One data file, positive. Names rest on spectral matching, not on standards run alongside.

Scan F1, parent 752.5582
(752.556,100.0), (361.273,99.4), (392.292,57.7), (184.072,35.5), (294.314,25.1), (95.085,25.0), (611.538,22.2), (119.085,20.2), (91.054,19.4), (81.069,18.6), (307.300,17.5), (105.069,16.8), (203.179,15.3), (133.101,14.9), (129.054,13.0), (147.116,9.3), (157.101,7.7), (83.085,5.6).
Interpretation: Assigned ions: 392.292 C20H43NO4P+, 361.273 C23H37O3+, 294.314 C20H40N+, 184.072 C5H15NO4P+. Ion formula C43H79NO7P+; adduct and structure open. RT 18.5 min.

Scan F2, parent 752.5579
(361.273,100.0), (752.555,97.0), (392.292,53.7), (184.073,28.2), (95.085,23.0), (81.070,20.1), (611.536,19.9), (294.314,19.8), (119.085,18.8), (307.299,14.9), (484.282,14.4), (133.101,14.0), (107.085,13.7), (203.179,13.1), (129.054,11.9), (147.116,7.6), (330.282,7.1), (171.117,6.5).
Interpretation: Ion formula C43H79NO7P+; adduct and structure open. Class: Glycerophospholipids. RT 18.6 min.

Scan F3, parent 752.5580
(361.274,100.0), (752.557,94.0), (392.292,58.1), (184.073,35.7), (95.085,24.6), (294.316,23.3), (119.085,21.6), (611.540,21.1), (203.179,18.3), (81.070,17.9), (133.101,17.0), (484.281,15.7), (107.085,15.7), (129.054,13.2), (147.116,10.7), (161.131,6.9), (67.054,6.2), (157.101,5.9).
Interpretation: Fragments: 392.292 C20H43NO4P+, 294.316 C20H40N+, 184.073 C5H15NO4P+, 95.085 C7H11+. Ion formula C43H79NO7P+; adduct and structure open. Class: Glycerophospholipids. RT 18.6 min.

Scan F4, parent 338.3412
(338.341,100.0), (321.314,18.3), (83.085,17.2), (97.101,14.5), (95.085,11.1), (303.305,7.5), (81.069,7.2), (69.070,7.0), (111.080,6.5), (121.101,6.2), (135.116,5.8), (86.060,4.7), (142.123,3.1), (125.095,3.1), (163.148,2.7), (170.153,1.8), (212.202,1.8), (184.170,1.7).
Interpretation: Losses: H3N (ammonia) to 321.314. Tentative: FA 22:1 amide (C22H43NO, [M+H]+). The chain is known only by its carbons and double bonds. (fatty acid amide). RT 18.7 min.

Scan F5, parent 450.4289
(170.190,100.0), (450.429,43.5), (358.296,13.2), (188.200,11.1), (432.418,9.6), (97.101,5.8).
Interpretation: Best ion formula, uncertain: C29H56NO2+. RT 18.8 min.

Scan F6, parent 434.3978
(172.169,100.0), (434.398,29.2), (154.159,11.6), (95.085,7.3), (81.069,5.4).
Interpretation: Main product ions: 172.169 C10H22NO+, 154.159 C10H20N+, 95.085 C7H11+, 81.069 C6H9+. Best ion formula, uncertain: C28H52NO2+. RT 18.9 min.

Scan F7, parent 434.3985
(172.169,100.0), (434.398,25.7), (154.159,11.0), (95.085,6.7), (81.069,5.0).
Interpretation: Best ion formula, uncertain: C28H52NO2+. RT 18.9 min.

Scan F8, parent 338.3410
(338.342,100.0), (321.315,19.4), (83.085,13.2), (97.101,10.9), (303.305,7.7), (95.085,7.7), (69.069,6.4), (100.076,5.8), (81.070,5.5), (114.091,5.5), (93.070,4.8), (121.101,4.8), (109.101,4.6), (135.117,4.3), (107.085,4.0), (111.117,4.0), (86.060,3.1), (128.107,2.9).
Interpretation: C22H43NO, seen as [M+H]+: FA 22:1 amide. The chain is known only by its carbons and double bonds. Compound class: fatty acid amide. RT 18.9 min.

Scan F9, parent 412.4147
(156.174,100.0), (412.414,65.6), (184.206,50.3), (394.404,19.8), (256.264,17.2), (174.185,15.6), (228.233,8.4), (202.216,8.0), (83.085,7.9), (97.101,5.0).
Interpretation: Fragment formulas: 394.404 C26H52NO+, 256.264 C16H34NO+, 202.216 C12H28NO+, 184.206 C12H26N+, 174.185 C10H24NO+, 156.174 C10H22N+. C26H54NO2+; most likely C26H53NO2 as [M+H]+. No structure assigned. RT 18.9 min.

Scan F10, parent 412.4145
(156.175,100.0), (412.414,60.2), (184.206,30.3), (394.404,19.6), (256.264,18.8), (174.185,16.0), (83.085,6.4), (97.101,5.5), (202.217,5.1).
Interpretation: Main product ions: 394.404 C26H52NO+, 184.206 C12H26N+, 156.175 C10H22N+. C26H54NO2+; most likely C26H53NO2 as [M+H]+. No structure assigned. RT 19.0 min.

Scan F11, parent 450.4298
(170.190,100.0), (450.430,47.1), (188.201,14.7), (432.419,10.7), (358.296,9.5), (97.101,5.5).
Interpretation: Best ion formula, uncertain: C29H56NO2+. RT 19.0 min.

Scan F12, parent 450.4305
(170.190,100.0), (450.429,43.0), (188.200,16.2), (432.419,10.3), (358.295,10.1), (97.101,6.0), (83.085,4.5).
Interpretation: Assigned ions: 432.419 C29H54NO+, 188.200 C11H26NO+, 170.190 C11H24N+, 97.101 C7H13+. Best ion formula, uncertain: C29H56NO2+. RT 19.0 min.

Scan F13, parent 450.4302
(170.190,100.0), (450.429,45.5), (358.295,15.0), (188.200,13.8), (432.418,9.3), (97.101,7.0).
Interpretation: Fragment formulas: 432.418 C29H54NO+, 188.200 C11H26NO+, 170.190 C11H24N+, 97.101 C7H13+. Best ion formula, uncertain: C29H56NO2+. RT 19.0 min.

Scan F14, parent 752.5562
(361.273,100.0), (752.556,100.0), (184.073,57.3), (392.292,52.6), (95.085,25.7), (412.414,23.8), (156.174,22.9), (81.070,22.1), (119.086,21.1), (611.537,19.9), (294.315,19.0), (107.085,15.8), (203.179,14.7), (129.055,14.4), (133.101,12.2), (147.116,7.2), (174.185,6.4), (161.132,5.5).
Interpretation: Fragments: 392.292 C20H43NO4P+, 361.273 C23H37O3+, 184.073 C5H15NO4P+. Ion formula C43H79NO7P+; adduct and structure open. Class: Glycerophospholipids. RT 19.1 min.

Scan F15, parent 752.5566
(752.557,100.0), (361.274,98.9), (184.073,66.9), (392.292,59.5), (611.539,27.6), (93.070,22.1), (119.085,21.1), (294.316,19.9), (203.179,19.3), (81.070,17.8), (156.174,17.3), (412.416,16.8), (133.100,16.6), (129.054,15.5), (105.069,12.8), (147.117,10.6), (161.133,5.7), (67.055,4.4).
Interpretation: Ion formula C43H79NO7P+; adduct and structure open. Class: Glycerophospholipids. RT 19.1 min.

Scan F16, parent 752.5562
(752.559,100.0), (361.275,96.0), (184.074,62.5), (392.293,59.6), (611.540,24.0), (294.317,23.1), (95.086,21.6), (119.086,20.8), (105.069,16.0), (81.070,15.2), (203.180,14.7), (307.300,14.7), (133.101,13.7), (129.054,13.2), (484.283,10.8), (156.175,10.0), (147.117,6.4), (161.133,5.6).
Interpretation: Fragments: 611.540 C41H71O3+, 392.293 C27H38NO+, 184.074 C5H15NO4P+, 119.086 C9H11+, 105.069 C8H9+, 95.086 C7H11+. Ion formula C43H79NO7P+; adduct and structure open. Class: Glycerophospholipids. RT 19.1 min.

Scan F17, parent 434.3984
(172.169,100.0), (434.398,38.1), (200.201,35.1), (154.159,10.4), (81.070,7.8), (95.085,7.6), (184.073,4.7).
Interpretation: Best ion formula, uncertain: C28H52NO2+. RT 19.1 min.

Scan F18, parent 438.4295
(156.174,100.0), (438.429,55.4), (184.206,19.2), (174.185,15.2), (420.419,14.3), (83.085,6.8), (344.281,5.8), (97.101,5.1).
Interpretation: Main product ions: 184.206 C12H26N+, 174.185 C10H24NO+, 156.174 C10H22N+. Ion formula C28H56NO2+; adduct and structure open. RT 19.2 min.

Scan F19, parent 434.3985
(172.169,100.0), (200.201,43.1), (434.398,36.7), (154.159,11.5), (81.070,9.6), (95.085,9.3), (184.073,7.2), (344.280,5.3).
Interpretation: Assigned ions: 200.201 C12H26NO+, 172.169 C10H22NO+, 154.159 C10H20N+, 81.070 C6H9+. Best ion formula, uncertain: C28H52NO2+. RT 19.2 min.

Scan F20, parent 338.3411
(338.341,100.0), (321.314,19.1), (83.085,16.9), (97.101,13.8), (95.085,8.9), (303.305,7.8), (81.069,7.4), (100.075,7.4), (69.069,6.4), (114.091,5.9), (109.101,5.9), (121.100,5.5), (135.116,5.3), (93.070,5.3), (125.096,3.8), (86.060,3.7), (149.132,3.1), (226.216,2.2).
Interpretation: [M+H]+ of C22H43NO. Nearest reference: FA 22:1 amide; the fit is partial. (fatty acid amide). RT 19.2 min.

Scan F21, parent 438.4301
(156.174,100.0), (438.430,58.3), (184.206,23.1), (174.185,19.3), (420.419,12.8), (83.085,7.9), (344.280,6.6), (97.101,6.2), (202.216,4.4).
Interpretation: Fragment formulas: 420.419 C28H54NO+, 184.206 C12H26N+, 174.185 C10H24NO+, 156.174 C10H22N+. Ion formula C28H56NO2+; adduct and structure open. RT 19.2 min.

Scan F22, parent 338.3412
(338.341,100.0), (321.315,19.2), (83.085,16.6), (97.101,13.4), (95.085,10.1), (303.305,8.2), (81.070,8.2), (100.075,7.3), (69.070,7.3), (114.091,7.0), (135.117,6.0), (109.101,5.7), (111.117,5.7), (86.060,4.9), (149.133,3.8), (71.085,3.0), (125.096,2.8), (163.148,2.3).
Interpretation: [M+H]+ of C22H43NO. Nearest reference: FA 22:1 amide; the fit is partial. Double-bond position and branching are not determined. Belongs to fatty acid amide. RT 19.2 min.

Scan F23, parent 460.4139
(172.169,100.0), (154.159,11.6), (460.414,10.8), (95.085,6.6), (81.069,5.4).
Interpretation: Ion formula C30H54NO2+; adduct and structure open. RT 19.3 min.

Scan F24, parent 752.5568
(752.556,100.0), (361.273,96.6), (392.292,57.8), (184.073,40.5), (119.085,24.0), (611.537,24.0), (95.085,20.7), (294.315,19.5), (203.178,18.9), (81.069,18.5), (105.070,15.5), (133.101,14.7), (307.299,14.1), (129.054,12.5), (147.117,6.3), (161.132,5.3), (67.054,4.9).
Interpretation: Ion formula C43H79NO7P+; adduct and structure open. Class: Glycerophospholipids. RT 19.3 min.

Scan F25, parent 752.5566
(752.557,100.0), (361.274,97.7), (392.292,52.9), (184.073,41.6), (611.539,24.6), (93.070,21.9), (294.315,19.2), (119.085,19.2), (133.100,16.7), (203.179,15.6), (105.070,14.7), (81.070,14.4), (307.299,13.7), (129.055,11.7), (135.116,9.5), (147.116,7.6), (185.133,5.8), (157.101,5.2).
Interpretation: Ion formula C43H79NO7P+; adduct and structure open. Class: Glycerophospholipids. RT 19.3 min.

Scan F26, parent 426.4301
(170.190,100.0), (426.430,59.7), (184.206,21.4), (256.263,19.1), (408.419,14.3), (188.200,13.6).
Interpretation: C27H56NO2+; most likely C27H55NO2 as [M+H]+. No structure assigned. RT 19.4 min.

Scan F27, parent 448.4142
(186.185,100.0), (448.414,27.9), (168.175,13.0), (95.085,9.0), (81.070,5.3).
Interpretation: Formula only (level 4): C29H53NO2, [M+H]+. RT 19.4 min.

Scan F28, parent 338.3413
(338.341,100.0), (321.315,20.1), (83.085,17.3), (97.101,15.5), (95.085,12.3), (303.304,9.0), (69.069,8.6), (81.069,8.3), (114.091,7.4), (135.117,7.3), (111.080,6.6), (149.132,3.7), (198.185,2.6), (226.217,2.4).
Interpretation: Main product ions: 321.315 C22H41O+, 97.101 C7H13+, 95.085 C7H11+, 83.085 C6H11+. Level 3: C22H43NO | [M+H]+ | FA 22:1 amide or isomer. The chain is known only by its carbons and double bonds. RT 19.4 min.

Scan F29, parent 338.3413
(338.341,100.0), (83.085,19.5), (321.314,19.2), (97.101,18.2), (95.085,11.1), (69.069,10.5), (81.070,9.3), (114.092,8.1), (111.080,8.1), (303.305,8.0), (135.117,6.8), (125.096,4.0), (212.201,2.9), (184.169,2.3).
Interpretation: Tentative: FA 22:1 amide (C22H43NO, [M+H]+). The chain is known only by its carbons and double bonds. Belongs to fatty acid amide. RT 19.5 min.

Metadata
Source: Orbicella faveolata
Instrument: impact II
Study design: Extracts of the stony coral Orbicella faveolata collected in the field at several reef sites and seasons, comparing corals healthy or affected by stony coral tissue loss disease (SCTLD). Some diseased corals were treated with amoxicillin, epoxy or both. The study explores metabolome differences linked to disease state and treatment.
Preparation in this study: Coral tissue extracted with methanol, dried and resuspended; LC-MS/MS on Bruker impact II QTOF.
Treatment: epoxy
Setting: ECA
Material: coral tissue extract
Time: Fall
Health: healthy (SCTLD absent)
Study: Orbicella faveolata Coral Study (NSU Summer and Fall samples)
